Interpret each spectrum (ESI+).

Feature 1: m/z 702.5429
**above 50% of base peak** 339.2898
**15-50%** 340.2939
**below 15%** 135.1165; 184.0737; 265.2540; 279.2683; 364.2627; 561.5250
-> Composition C39H77NO7P+; not identified further. Class: Glycerophospholipids. Confidence 1.00. Elutes at 9.5 min.
Peak assignments: 561.5250: C37H69O3+ (C2H8NO4P lost); 339.2898: C21H39O3+; 279.2683: C19H35O+; 135.1165: C10H15+

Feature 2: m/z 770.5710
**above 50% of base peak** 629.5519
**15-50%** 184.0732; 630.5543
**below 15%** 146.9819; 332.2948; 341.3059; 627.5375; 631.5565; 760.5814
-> Composition C43H81NO8P+; not identified further. Class: Glycerophospholipids. Confidence 1.00. Elutes at 9.6 min.
Peak assignments: 629.5519: C41H73O4+ (C2H8NO4P lost); 341.3059: C21H41O3+; 332.2948: C22H38NO+

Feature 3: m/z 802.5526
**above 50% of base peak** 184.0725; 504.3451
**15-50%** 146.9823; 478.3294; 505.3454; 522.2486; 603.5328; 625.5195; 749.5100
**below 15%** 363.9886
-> Unassigned. Elutes at 9.6 min.

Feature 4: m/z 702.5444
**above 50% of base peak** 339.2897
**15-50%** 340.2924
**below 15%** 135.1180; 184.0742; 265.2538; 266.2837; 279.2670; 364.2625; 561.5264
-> Composition C39H77NO7P+; not identified further. Class: Glycerophospholipids. Confidence 1.00. Elutes at 9.6 min.
Peak assignments: 561.5264: C37H69O3+ (C2H8NO4P lost); 339.2897: C21H39O3+; 266.2837: C18H36N+; 265.2538: C18H33O+

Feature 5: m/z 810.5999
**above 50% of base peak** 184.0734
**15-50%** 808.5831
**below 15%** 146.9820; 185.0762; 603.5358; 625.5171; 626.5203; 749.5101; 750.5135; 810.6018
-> C46H85NO8P+; most likely C46H84NO8P as [M+H]+. No structure assigned. Confidence 0.94. Elutes at 9.6 min.
Peak assignments: 810.6018: C46H85NO8P+ (precursor); 603.5358: C39H71O4+

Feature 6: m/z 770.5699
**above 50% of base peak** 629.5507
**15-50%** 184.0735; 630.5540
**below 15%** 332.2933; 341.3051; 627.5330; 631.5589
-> Composition C43H81NO8P+; not identified further. Class: Glycerophospholipids. Confidence 1.00. Elutes at 9.6 min.
Peak assignments: 629.5507: C41H73O4+ (C2H8NO4P lost); 627.5330: C41H71O4+ (C2H10NO4P lost); 341.3051: C21H41O3+

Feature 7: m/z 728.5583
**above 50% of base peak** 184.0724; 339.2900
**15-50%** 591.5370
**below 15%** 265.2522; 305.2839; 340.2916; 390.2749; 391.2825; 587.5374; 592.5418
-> Composition C41H79NO7P+; not identified further. Class: Glycerophospholipids. Confidence 0.99. Elutes at 9.7 min.
Peak assignments: 591.5370: C38H71O4+ (C3H8NO3P lost); 587.5374: C39H71O3+ (C2H8NO4P lost); 390.2749: C24H38O4+•; 339.2900: C21H39O3+; 305.2839: C21H37O+; 265.2522: C18H33O+

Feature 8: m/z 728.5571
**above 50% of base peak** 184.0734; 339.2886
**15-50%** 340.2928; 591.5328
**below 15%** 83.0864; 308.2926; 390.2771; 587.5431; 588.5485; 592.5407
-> Composition C41H79NO7P+; not identified further. Class: Glycerophospholipids. Confidence 0.99. Elutes at 9.7 min.
Peak assignments: 592.5407: C34H75NO4P+ (C7H4O3 lost); 591.5328: C38H71O4+ (C3H8NO3P lost); 588.5485: C35H75NO3P+ (C6H4O4 lost); 390.2771: C20H41NO4P+; 339.2886: C21H39O3+; 83.0864: C6H11+

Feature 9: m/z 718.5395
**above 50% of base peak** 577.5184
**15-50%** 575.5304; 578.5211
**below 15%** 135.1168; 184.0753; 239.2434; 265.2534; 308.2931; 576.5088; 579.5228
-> Composition C39H77NO8P+; not identified further. Class: Glycerophospholipids. Confidence 1.00. Elutes at 9.7 min.
Peak assignments: 577.5184: C37H69O4+ (C2H8NO4P lost); 265.2534: C18H33O+; 135.1168: C10H15+

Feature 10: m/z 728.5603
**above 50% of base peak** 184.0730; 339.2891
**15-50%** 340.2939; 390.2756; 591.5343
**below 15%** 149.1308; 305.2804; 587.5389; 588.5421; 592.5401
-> Composition C41H79NO7P+; not identified further. Class: Glycerophospholipids. Confidence 0.99. Elutes at 9.8 min.
Peak assignments: 591.5343: C38H71O4+ (C3H8NO3P lost); 587.5389: C39H71O3+ (C2H8NO4P lost); 390.2756: C20H41NO4P+; 339.2891: C21H39O3+

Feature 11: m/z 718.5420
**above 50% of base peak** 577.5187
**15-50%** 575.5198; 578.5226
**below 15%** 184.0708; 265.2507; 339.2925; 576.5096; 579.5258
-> Composition C39H77NO8P+; not identified further. Class: Glycerophospholipids. Confidence 0.99. Elutes at 9.8 min.
Peak assignments: 577.5187: C37H69O4+ (C2H8NO4P lost); 576.5096: C33H71NO4P+ (C6H6O4 lost)

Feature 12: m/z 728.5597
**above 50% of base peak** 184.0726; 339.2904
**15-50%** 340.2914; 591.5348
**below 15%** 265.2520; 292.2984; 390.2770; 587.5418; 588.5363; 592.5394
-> Composition C41H79NO7P+; not identified further. Class: Glycerophospholipids. Confidence 0.99. Elutes at 9.8 min.
Peak assignments: 591.5348: C38H71O4+ (C3H8NO3P lost); 588.5363: C38H70NO3+ (C3H9O4P lost); 587.5418: C39H71O3+ (C2H8NO4P lost); 390.2770: C20H41NO4P+; 339.2904: C21H39O3+; 265.2520: C18H33O+

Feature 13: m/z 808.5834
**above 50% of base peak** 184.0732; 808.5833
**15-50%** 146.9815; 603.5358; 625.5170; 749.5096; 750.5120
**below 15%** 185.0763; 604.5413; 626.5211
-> Composition C44H84NNaO8P+; not identified further. Class: Glycerophospholipids. This ion alone may not settle the call. Confidence 0.91. Elutes at 9.9 min.
Peak assignments: 808.5833: C44H84NNaO8P+ (precursor); 749.5096: C41H75NaO8P+ (C3H9N lost); 603.5358: C39H71O4+

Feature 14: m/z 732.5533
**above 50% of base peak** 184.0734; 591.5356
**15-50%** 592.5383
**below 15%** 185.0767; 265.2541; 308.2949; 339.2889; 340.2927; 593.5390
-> Composition C40H79NO8P+; not identified further. Class: Glycerophospholipids. Confidence 0.99. Elutes at 9.9 min.
Peak assignments: 591.5356: C38H71O4+ (C2H8NO4P lost); 339.2889: C21H39O3+; 308.2949: C20H38NO+

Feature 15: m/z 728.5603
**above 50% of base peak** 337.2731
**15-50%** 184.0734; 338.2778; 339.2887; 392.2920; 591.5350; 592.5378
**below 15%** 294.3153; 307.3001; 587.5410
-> Composition C41H79NO7P+; not identified further. Class: Glycerophospholipids. Confidence 1.00. Elutes at 10.0 min.
Peak assignments: 591.5350: C38H71O4+ (C3H8NO3P lost); 587.5410: C39H71O3+ (C2H8NO4P lost); 392.2920: C20H43NO4P+; 339.2887: C21H39O3+; 337.2731: C21H37O3+; 307.3001: C21H39O+; 294.3153: C20H40N+

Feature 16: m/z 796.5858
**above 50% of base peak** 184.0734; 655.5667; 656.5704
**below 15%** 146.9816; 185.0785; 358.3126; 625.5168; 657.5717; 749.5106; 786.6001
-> Composition C45H83NO8P+; not identified further. Class: Glycerophospholipids. Confidence 0.98. Elutes at 10.1 min.
Peak assignments: 655.5667: C43H75O4+ (C2H8NO4P lost)

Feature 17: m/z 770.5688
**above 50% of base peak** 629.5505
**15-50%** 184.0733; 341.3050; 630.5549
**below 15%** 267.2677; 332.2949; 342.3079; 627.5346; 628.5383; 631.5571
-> Composition C43H81NO8P+; not identified further. Class: Glycerophospholipids. Confidence 1.00. Elutes at 10.2 min.
Peak assignments: 629.5505: C41H73O4+ (C2H8NO4P lost); 627.5346: C41H71O4+ (C2H10NO4P lost); 341.3050: C21H41O3+; 332.2949: C22H38NO+; 267.2677: C18H35O+

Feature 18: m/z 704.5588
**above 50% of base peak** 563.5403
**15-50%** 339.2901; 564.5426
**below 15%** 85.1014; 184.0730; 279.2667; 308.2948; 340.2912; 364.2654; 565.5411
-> Composition C39H79NO7P+; not identified further. Confidence 0.99. Elutes at 10.2 min.
Peak assignments: 563.5403: C37H71O3+ (C2H8NO4P lost); 339.2901: C21H39O3+; 308.2948: C20H38NO+; 85.1014: C6H13+

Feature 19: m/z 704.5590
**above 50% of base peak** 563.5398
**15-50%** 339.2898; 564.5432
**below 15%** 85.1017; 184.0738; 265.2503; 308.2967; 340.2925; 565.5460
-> Composition C39H79NO7P+; not identified further. Class: Glycerophospholipids. Confidence 0.99. Elutes at 10.3 min.
Peak assignments: 563.5398: C37H71O3+ (C2H8NO4P lost); 339.2898: C21H39O3+; 85.1017: C6H13+

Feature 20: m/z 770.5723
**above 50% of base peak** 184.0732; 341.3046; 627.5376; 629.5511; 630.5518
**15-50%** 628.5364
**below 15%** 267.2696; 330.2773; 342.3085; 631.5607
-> Composition C43H81NO8P+; not identified further. Class: Glycerophospholipids. Confidence 1.00. Elutes at 10.4 min.
Peak assignments: 629.5511: C41H73O4+ (C2H8NO4P lost); 341.3046: C21H41O3+

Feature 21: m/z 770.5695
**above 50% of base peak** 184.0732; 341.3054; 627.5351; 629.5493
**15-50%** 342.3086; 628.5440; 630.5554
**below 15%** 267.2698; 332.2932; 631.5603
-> Composition C43H81NO8P+; not identified further. Class: Glycerophospholipids. Confidence 1.00. Elutes at 10.5 min.
Peak assignments: 629.5493: C41H73O4+ (C2H8NO4P lost); 628.5440: C37H75NO4P+ (C6H6O4 lost); 627.5351: C41H71O4+ (C2H10NO4P lost); 341.3054: C21H41O3+

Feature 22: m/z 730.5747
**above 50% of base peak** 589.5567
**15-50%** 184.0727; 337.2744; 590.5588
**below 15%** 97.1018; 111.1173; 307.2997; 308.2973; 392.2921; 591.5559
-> Composition C41H81NO7P+; not identified further. Class: Glycerophospholipids. Confidence 0.99. Elutes at 10.5 min.
Peak assignments: 589.5567: C39H73O3+ (C2H8NO4P lost); 392.2921: C20H43NO4P+; 337.2744: C21H37O3+; 307.2997: C21H39O+; 111.1173: C8H15+; 97.1018: C7H13+

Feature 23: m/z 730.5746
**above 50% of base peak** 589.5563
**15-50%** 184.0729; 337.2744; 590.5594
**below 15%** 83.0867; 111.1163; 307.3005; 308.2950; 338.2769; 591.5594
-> Composition C41H81NO7P+; not identified further. Confidence 0.99. Elutes at 10.5 min.
Peak assignments: 589.5563: C39H73O3+ (C2H8NO4P lost); 337.2744: C21H37O3+; 308.2950: C20H38NO+; 307.3005: C21H39O+; 111.1163: C8H15+

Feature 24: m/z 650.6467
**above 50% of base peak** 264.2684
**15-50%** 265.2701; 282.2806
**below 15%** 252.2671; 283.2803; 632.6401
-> Fragments are those of a ceramide. Mass fits Cer 18:1;O2/24:0, C42H83NO3, as [M+H]+. Elutes at 11.2 min.
Peak assignments: 264.2684: C18H34N+

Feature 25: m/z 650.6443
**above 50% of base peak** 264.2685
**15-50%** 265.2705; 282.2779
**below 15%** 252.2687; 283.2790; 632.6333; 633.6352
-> [M+H]+ of Cer 18:1;O2/24:0, C42H83NO3 (rule-based lipid annotation). Elutes at 11.3 min.
Peak assignments: 632.6333: C42H82NO2+ (H2O lost); 264.2685: C18H34N+; 252.2687: C17H34N+

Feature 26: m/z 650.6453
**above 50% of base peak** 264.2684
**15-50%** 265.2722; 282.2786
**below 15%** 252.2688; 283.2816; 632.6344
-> Cer 18:1;O2/24:0, C42H83NO3, [M+H]+; ceramide by its class-specific fragments. Elutes at 11.3 min.
Peak assignments: 632.6344: C42H82NO2+ (H2O lost); 282.2786: C18H36NO+; 264.2684: C18H34N+; 252.2688: C17H34N+

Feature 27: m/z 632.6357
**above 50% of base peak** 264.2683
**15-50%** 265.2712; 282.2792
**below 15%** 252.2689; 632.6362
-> Fragments are those of a ceramide. Mass fits Cer 18:1;O2/24:0, C42H83NO3, as [M+H-H2O]+. Elutes at 11.4 min.
Peak assignments: 632.6362: C42H82NO2+ (precursor); 282.2792: C18H36NO+; 264.2683: C18H34N+; 252.2689: C17H34N+

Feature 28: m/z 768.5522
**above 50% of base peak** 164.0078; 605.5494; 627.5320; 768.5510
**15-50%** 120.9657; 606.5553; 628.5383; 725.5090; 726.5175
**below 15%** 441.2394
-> Composition C41H80NNaO8P+; not identified further. Class: Glycerophospholipids. Confidence 0.97. Elutes at 11.6 min.
Peak assignments: 768.5510: C41H80NNaO8P+ (precursor); 725.5090: C39H75NaO8P+ (C2H5N lost); 627.5320: C39H72NaO4+ (C2H8NO4P lost); 441.2394: C21H39NaO6P+; 164.0078: C2H8NNaO4P+

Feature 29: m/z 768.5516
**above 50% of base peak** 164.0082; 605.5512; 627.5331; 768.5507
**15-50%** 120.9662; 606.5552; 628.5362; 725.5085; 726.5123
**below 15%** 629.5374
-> [M+Na]+ of PE 36:1, C41H80NO8P. Confidence 0.94. Elutes at 13.1 min.
Peak assignments: 768.5507: C41H80NNaO8P+ (precursor); 725.5085: C39H75NaO8P+ (C2H5N lost); 627.5331: C39H72NaO4+ (C2H8NO4P lost); 605.5512: C39H73O4+ (C2H7NNaO4P lost); 164.0082: C2H8NNaO4P+

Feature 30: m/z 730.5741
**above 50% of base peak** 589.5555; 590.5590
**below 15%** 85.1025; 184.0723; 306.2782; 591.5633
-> Composition C41H81NO7P+; not identified further. Class: Glycerophospholipids. Confidence 1.00. Elutes at 13.1 min.
Peak assignments: 589.5555: C39H73O3+ (C2H8NO4P lost); 306.2782: C20H36NO+

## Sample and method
MS platform: maXis
Study design: Global FoodOmics study of food samples including chocolate, tea, egg, dairy and others from a plate of fermented or ethanol-extracted foods. Runs are different food items analysed by LC-MS/MS, plus solvent blanks and standards. The design is a survey of food types rather than a treatment comparison.
Method: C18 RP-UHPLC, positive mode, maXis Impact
Run type: blank
Project: GFOP - Food - Plate6 chocolate tea egg
